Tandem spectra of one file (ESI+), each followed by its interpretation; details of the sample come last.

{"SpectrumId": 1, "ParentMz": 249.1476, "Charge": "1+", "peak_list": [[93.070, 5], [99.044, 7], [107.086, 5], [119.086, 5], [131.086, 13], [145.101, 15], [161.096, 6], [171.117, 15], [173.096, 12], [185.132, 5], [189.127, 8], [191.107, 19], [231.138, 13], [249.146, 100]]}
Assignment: Unknown. Retention 3.0 min.

{"SpectrumId": 2, "ParentMz": 761.5800, "Charge": "1+", "peak_list": [[59.050, 15, "C3H7O+"], [60.082, 3], [81.070, 3], [85.065, 3], [86.097, 10, "C5H12N+"], [87.044, 8, "C4H7O2+"], [95.085, 3], [97.101, 3], [125.000, 4], [184.073, 100, "C5H15NO4P+"], [185.077, 12], [351.215, 3], [566.032, 2], [699.157, 3]]}
Assignment: Ion formula C41H82N2O8P+; adduct and structure open. Likely class: Glycerophospholipids. Estimated probability 0.97. Retention 7.3 min.

{"SpectrumId": 3, "ParentMz": 433.2200, "Charge": "1+", "peak_list": [[107.049, 100, "C7H7O+"], [125.096, 9], [131.049, 48, "C9H7O+"], [133.065, 19, "C9H9O+"], [147.081, 19, "C10H11O+"], [159.081, 11, "C11H11O+"], [173.096, 21, "C12H13O+"], [187.112, 36, "C13H15O+"], [189.128, 11, "C13H17O+"], [207.065, 9, "C11H11O4+"], [213.128, 13, "C15H17O+"], [307.169, 41, "C21H23O2+ loss of C3H10O5"], [361.180, 9, "C24H25O3+ loss of H8O4"], [433.220, 34, "C24H33O7+ precursor"]]}
Assignment: C24H33O7+; most likely C24H32O7 as [M+H]+. No structure assigned. Estimated probability 0.79. Retention 3.2 min.

{"SpectrumId": 4, "ParentMz": 351.2147, "Charge": "1+", "peak_list": [[81.070, 8, "C6H9+"], [93.070, 9, "C7H9+"], [95.086, 11, "C7H11+"], [107.086, 14, "C8H11+"], [109.065, 7, "C7H9O+"], [109.101, 8, "C8H13+"], [121.101, 7], [133.101, 8], [135.117, 6, "C10H15+"], [145.101, 6, "C11H13+"], [167.107, 16, "C10H15O2+ loss of C8H17NaO3"], [181.122, 16, "C11H17O2+ loss of C7H15NaO3"], [333.206, 8], [351.215, 100, "C18H32NaO5+ precursor"]]}
Assignment: Ion formula C18H32NaO5+; adduct and structure open. This ion alone may not settle the call. Estimated probability 0.90. Retention 4.7 min.

{"SpectrumId": 5, "ParentMz": 325.1997, "Charge": "1+", "peak_list": [[69.070, 23, "C5H9+"], [71.086, 26, "C5H11+"], [81.070, 37, "C6H9+"], [93.070, 31, "C7H9+"], [95.086, 45, "C7H11+"], [99.080, 30, "C6H11O+"], [107.086, 26, "C8H11+"], [109.101, 24, "C8H13+"], [121.101, 25], [123.081, 25], [163.112, 29, "C11H15O+ loss of C7H14O4"], [193.122, 100], [289.180, 35], [307.190, 28, "C18H27O4+ loss of H2O"]]}
Assignment: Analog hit: FA 18:3;O2 | [M+H-H2O]+ | delta +31.9898 | +O2. (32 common, 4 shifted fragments) Ion formula C18H29O5+. Treat the relationship as a lead only. Retention 4.6 min.

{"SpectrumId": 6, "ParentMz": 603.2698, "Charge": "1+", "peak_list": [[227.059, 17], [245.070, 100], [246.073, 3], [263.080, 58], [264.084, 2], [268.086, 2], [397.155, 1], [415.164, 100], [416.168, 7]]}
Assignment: Unknown. Retention 2.8 min.

{"SpectrumId": 7, "ParentMz": 429.3374, "Charge": "1+", "peak_list": [[57.070, 21, "C4H9+"], [69.070, 29, "C5H9+"], [71.086, 21, "C5H11+"], [81.070, 40, "C6H9+"], [83.086, 23, "C6H11+"], [93.070, 21, "C7H9+"], [95.086, 48, "C7H11+"], [97.101, 22, "C7H13+"], [107.086, 25, "C8H11+"], [109.101, 37, "C8H13+"], [121.101, 24], [123.117, 20, "C9H15+"], [135.117, 20, "C10H15+"], [429.339, 100, "C28H45O3+ precursor"]]}
Assignment: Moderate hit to Ergosterol peroxide, CC(C)C(C)C=CC(C)C1CCC2C1(C)CCC1C23C=CC2(CC(O)CCC12C)OO3; C28H44O3 as [M+H]+. The formula is firmer than the structure. Belongs to Lipids and lipid-like molecules / Steroids and steroid derivatives. Retention 5.6 min.

{"SpectrumId": 8, "ParentMz": 313.2372, "Charge": "1+", "peak_list": [[67.055, 41, "C5H7+"], [71.086, 47, "C5H11+"], [81.070, 73, "C6H9+"], [83.086, 43, "C6H11+"], [93.070, 44, "C7H9+"], [95.086, 72, "C7H11+"], [97.101, 49, "C7H13+"], [99.081, 45, "C6H11O+"], [121.101, 45], [125.096, 41], [133.101, 43], [147.117, 47, "C11H15+ loss of C7H18O4"], [277.216, 90, "C18H29O2+ loss of 2 H2O"], [295.226, 100, "C18H31O3+ loss of H2O"]]}
Assignment: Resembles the [M+H-H2O]+ spectrum of FA 18:2;O (m/z 279.2319); the precursor differs by +H2O2. 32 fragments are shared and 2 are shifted. That gives C18H33O4+. Probably two hydroxyls across a double bond; the site is not known. Treat the relationship as a lead only. Retention 4.9 min.

{"SpectrumId": 9, "ParentMz": 526.2281, "Charge": "1+", "peak_list": [[137.060, 50, "C8H9O2+"], [149.060, 10, "C9H9O2+"], [151.076, 37, "C9H11O2+"], [161.096, 5, "C11H13O+"], [163.075, 100, "C10H11O2+"], [175.076, 22, "C11H11O2+"], [189.091, 34, "C12H13O2+"], [207.102, 15, "C12H15O3+"], [267.157, 5], [271.096, 16, "C16H15O4+"], [273.112, 13, "C16H17O4+"], [281.138, 5], [299.127, 27, "C18H19O4+"], [317.138, 79, "C18H21O5+"]]}
Assignment: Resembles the [M+NH4]+ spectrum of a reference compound (COc1ccc(C2Oc3c(OC)cc(CCCO)cc3C2COC2OC(CO)C(O)C(O)C2O)cc1OC, m/z 554.2596); the precursor differs by -C2H4. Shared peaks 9, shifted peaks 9. Formula C25H32O11, [M+NH4]+. The formula is firmer than the structure. Retention 2.3 min.

{"SpectrumId": 10, "ParentMz": 471.2009, "Charge": "1+", "peak_list": [[107.049, 15, "C7H7O+"], [133.065, 16, "C9H9O+"], [137.060, 20, "C8H9O2+"], [147.081, 9, "C10H11O+"], [151.075, 6, "C9H11O2+"], [161.060, 12, "C10H9O2+"], [162.068, 15, "C10H10O2+•"], [163.076, 6, "C10H11O2+"], [185.096, 9, "C13H13O+"], [235.076, 12, "C16H11O2+"], [255.102, 6, "C16H15O3+"], [267.102, 7, "C17H15O3+"], [277.122, 8, "C19H17O2+ loss of C7H14O6"], [309.148, 100, "C20H21O3+ loss of C6H10O5"]]}
Assignment: Ion formula probably C26H31O8+. Estimated probability 0.75. Retention 3.6 min.

{"SpectrumId": 11, "ParentMz": 544.4183, "Charge": "1+", "peak_list": [[57.070, 16, "C4H9+"], [71.086, 14, "C5H11+"], [81.070, 25, "C6H9+"], [95.049, 20, "C6H7O+"], [95.086, 23, "C7H11+"], [107.086, 16, "C8H11+"], [109.101, 27, "C8H13+"], [133.101, 39], [151.112, 25, "C10H15O+"], [183.102, 17, "C10H15O3+"], [253.143, 100, "C14H21O4+"], [271.154, 20, "C14H23O5+"], [313.273, 27, "C19H37O3+"], [509.384, 36, "C30H53O6+ loss of H2O + NH3"]]}
Assignment: C30H58NO7+; most likely C30H54O7 as [M+NH4]+. No structure assigned. Estimated probability 0.92. Retention 5.9 min.

{"SpectrumId": 12, "ParentMz": 766.5399, "Charge": "1+", "peak_list": [[67.055, 28, "C5H7+"], [69.070, 24, "C5H9+"], [81.070, 40, "C6H9+"], [83.086, 24, "C6H11+"], [86.097, 22, "C5H12N+"], [91.054, 22, "C7H7+"], [93.070, 25, "C7H9+"], [95.086, 42, "C7H11+"], [119.086, 22, "C9H11+"], [120.966, 24], [146.982, 24], [184.073, 100, "C5H15NO4P+"], [339.290, 52, "C21H39O3+"], [625.518, 57]]}
Assignment: Ion formula C43H77NO8P+; adduct and structure open. Likely class: Glycerophospholipids. Estimated probability 0.93. Retention 7.7 min.

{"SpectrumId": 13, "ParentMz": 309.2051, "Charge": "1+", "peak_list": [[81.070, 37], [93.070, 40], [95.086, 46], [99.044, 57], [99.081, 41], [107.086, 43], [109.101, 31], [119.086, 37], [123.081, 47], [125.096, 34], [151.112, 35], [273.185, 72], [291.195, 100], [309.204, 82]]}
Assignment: No annotation. Retention 3.8 min.

{"SpectrumId": 14, "ParentMz": 643.2400, "Charge": "1+", "peak_list": [[131.049, 9, "C9H7O+"], [137.060, 9, "C8H9O2+"], [163.075, 9, "C10H11O2+"], [167.071, 62, "C9H11O3+"], [173.060, 14, "C11H9O2+"], [181.050, 100, "C9H9O4+"], [191.070, 93, "C11H11O3+"], [207.066, 8, "C11H11O4+"], [219.101, 10, "C13H15O3+"], [225.075, 14, "C11H13O5+"], [233.081, 11, "C13H13O4+"], [235.097, 10, "C13H15O4+"], [263.092, 16, "C14H15O5+"], [417.154, 13, "C22H25O8+"]]}
Assignment: C33H39O13+; most likely C33H38O13 as [M+H]+. No structure assigned. Likely class: Furanoid lignans. Estimated probability 0.87. Retention 3.7 min.

{"SpectrumId": 15, "ParentMz": 341.1572, "Charge": "1+", "peak_list": [[95.049, 4, "C6H7O+"], [97.065, 5, "C6H9O+"], [99.044, 12, "C5H7O2+"], [107.086, 5, "C8H11+"], [109.065, 7, "C7H9O+"], [111.081, 7, "C7H11O+"], [123.080, 5], [125.096, 5], [153.091, 9, "C9H13O2+ loss of C6H13NaO5"], [165.091, 4, "C10H13O2+ loss of C5H13NaO5"], [267.157, 9, "C13H24NaO4+ loss of C2H2O3"], [305.174, 4], [323.185, 6], [341.157, 100, "C15H26NaO7+ precursor"]]}
Assignment: C15H26NaO7+; most likely C15H26O7 as [M+Na]+. No structure assigned. This ion alone may not settle the call. Estimated probability 0.92. Retention 2.7 min.

{"SpectrumId": 16, "ParentMz": 286.2372, "Charge": "1+", "peak_list": [[57.070, 57, "C4H9+"], [67.055, 36, "C5H7+"], [69.070, 69, "C5H9+"], [71.086, 43, "C5H11+"], [81.070, 84, "C6H9+"], [83.086, 71, "C6H11+"], [95.086, 100, "C7H11+ loss of C9H21NO3"], [97.101, 61, "C7H13+ loss of C9H19NO3"], [109.101, 66, "C8H13+ loss of C8H19NO3"], [121.101, 33], [123.117, 35, "C9H15+ loss of C7H17NO3"], [155.143, 37], [251.201, 62, "C16H27O2+ loss of H2O + NH3"], [269.211, 58, "C16H29O3+ loss of NH3"]]}
Assignment: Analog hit: Neodihydroprotolichesterinic acid | CC1C(=O)OC(CCCCCCCCCC(C)(C)C)C1C(=O)O | [M+NH4]+ | delta -58.0419 | -C3H6O. (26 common, 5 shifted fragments) Formula C16H28O3, [M+NH4]+. Treat the relationship as a lead only. Retention 5.3 min.

{"SpectrumId": 17, "ParentMz": 277.1799, "Charge": "1+", "peak_list": [[69.070, 47, "C5H9+"], [81.070, 55, "C6H9+ loss of C11H16O3"], [93.070, 51, "C7H9+ loss of C10H16O3"], [95.086, 53, "C7H11+ loss of C10H14O3"], [107.086, 58, "C8H11+ loss of C9H14O3"], [109.065, 52, "C7H9O+ loss of C10H16O2"], [109.101, 36, "C8H13+ loss of C9H12O3"], [119.086, 36, "C9H11+ loss of C8H14O3"], [121.101, 55], [133.101, 41], [135.117, 37, "C10H15+ loss of C7H10O3"], [137.060, 53, "C8H9O2+ loss of C9H16O"], [149.133, 39, "C11H17+ loss of C6H8O3"], [277.179, 100, "C17H25O3+ precursor"]]}
Assignment: Level 3: related to the [M+H-H2O]+ ion of 2-Methyl-6-methylidene-9-propan-2-yl-11-oxatricyclo[6.2.1.01,5]undecan-8-ol, C=C1CC2(O)OC3(CC2C(C)C)C(C)CCC13, with +C2H2O2 (+58.0055 Da). (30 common, 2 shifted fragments) Ion formula C17H25O3+. The link is tentative. Retention 3.7 min.

{"SpectrumId": 18, "ParentMz": 355.2113, "Charge": "1+", "peak_list": [[81.070, 28, "C6H9+"], [83.086, 61, "C6H11+"], [93.070, 28, "C7H9+"], [95.086, 27, "C7H11+"], [97.101, 32, "C7H13+"], [99.044, 31, "C5H7O2+"], [107.086, 34, "C8H11+"], [111.081, 48, "C7H11O+"], [125.096, 74], [127.112, 37, "C8H15O+"], [139.076, 27, "C8H11O2+"], [175.097, 37, "C8H15O4+ loss of C11H16O2"], [189.112, 39], [355.211, 100, "C19H31O6+ precursor"]]}
Assignment: Level 3: related to the [M+H-H2O]+ ion of 2-[5-[2-[2-[5-(2-oxopropyl)oxolan-2-yl]propanoyloxy]butyl]oxolan-2-yl]propanoic acid, CCC(CC1CCC(C(C)C(=O)O)O1)OC(=O)C(C)C1CCC(CC(C)=O)O1, with -C2H2 (-26.0157 Da). (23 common, 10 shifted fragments) That gives C19H31O6+. The scaffold is a hypothesis. Retention 3.6 min.

{"SpectrumId": 19, "ParentMz": 526.4461, "Charge": "1+", "peak_list": [[81.070, 38, "C6H9+"], [85.065, 35, "C5H9O+"], [95.086, 23, "C7H11+"], [99.044, 100, "C5H7O2+"], [101.060, 38, "C5H9O2+"], [113.060, 36, "C6H9O2+"], [119.086, 48, "C9H11+"], [133.101, 63], [137.096, 30, "C9H13O+"], [147.117, 20, "C11H15+"], [175.112, 54, "C12H15O+"], [179.107, 50, "C11H15O2+"], [193.123, 71, "C12H17O2+"], [211.133, 71, "C12H19O3+"]]}
Assignment: Precursor ion composition C31H60NO5+; no structure assigned. Retention 6.5 min.

{"SpectrumId": 20, "ParentMz": 236.1283, "Charge": "1+", "peak_list": [[70.066, 13, "C4H8N+ loss of C9H10O3"], [81.070, 2], [95.049, 2], [95.086, 2], [137.060, 2], [167.070, 65, "C9H11O3+ loss of C4H7N"], [168.074, 3], [176.047, 3], [183.138, 5], [189.049, 3], [218.154, 3], [220.098, 3, "C12H14NO3+ loss of CH4"], [221.105, 3], [236.128, 100, "C13H18NO3+ precursor"]]}
Assignment: Ion formula C13H18NO3+; adduct and structure open. Estimated probability 0.98. Retention 1.7 min.

{"SpectrumId": 21, "ParentMz": 369.2652, "Charge": "1+", "peak_list": [[67.055, 54, "C5H7+"], [71.086, 48, "C5H11+"], [81.070, 72, "C6H9+"], [93.070, 58, "C7H9+"], [95.086, 55, "C7H11+"], [99.080, 45, "C6H11O+"], [101.060, 87, "C5H9O2+"], [107.086, 59, "C8H11+"], [109.101, 57, "C8H13+"], [121.101, 42], [125.096, 45], [151.112, 53, "C10H15O+"], [277.216, 100, "C18H29O2+ loss of C3H8O3"], [351.254, 38, "C21H35O4+ loss of H2O"]]}
Assignment: Ion formula probably C21H37O5+. Estimated probability 0.80. Retention 3.6 min.

{"SpectrumId": 22, "ParentMz": 599.4671, "Charge": "1+", "peak_list": [[57.070, 1], [69.070, 1], [71.086, 2], [73.029, 1], [81.070, 12, "C6H9+"], [85.101, 1], [95.086, 3], [107.049, 2], [107.086, 1], [109.101, 1], [135.117, 1], [157.102, 2], [411.363, 100, "C29H47O+ loss of C9H16O4"], [412.366, 10]]}
Assignment: C38H63O5+; most likely C38H62O5 as [M+H]+. No structure assigned. Likely class: Steroids and steroid derivatives. Estimated probability 0.79. Retention 6.7 min.
Chance of each structure for C38H62O5 [M+H]+: CCC(CCC(C)C1CCC2C3C(=O)C=C4CC(OC(=O)CCCCCCCC(=O)O)CCC4(C)C3CCC12C)C(C)C (in silico) (0.13); CCCCCCCCCCCCC=CC12C(=O)OC3(C)OC4(C)OC(=O)C(=CC1CCCCCCCCCCCC)C4C32 (0.06); something else (0.81)

{"SpectrumId": 23, "ParentMz": 584.4887, "Charge": "1+", "peak_list": [[59.050, 16, "C3H7O+"], [81.070, 59, "C6H9+"], [87.044, 20, "C4H7O2+"], [99.044, 10, "C5H7O2+"], [101.060, 20, "C5H9O2+"], [107.086, 12, "C8H11+"], [121.101, 11], [149.096, 25, "C10H13O+"], [163.112, 17, "C11H15O+"], [167.107, 52, "C10H15O2+"], [191.107, 22, "C12H15O2+"], [209.118, 100, "C12H17O3+"], [227.128, 21, "C12H19O4+"], [549.451, 13, "C34H61O5+ loss of H2O + NH3"]]}
Assignment: Formula only (level 4): C34H62O6, [M+NH4]+. Retention 6.8 min.

{"SpectrumId": 24, "ParentMz": 512.4310, "Charge": "1+", "peak_list": [[55.055, 15, "C4H7+"], [81.070, 16, "C6H9+"], [85.065, 40, "C5H9O+"], [99.044, 100, "C5H7O2+"], [101.060, 47, "C5H9O2+"], [113.060, 38, "C6H9O2+"], [133.101, 51], [147.117, 26, "C11H15+"], [151.112, 19, "C10H15O+"], [157.101, 19, "C12H13+"], [165.128, 15, "C11H17O+"], [175.112, 57, "C12H15O+"], [193.123, 70, "C12H17O2+"], [211.133, 77, "C12H19O3+"]]}
Assignment: Ion formula probably C30H58NO5+. Estimated probability 0.78. Retention 6.2 min.

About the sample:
Sample origin: Homo sapiens
Mass spectrometer: Q Exactive
Extract: ethanol-water (9:1)
Material: arm skin
Clinical group: healthy
Method: C18 positive ESI, Q Exactive
Dataset: Amerindians UrbanizationGradient
MassIVE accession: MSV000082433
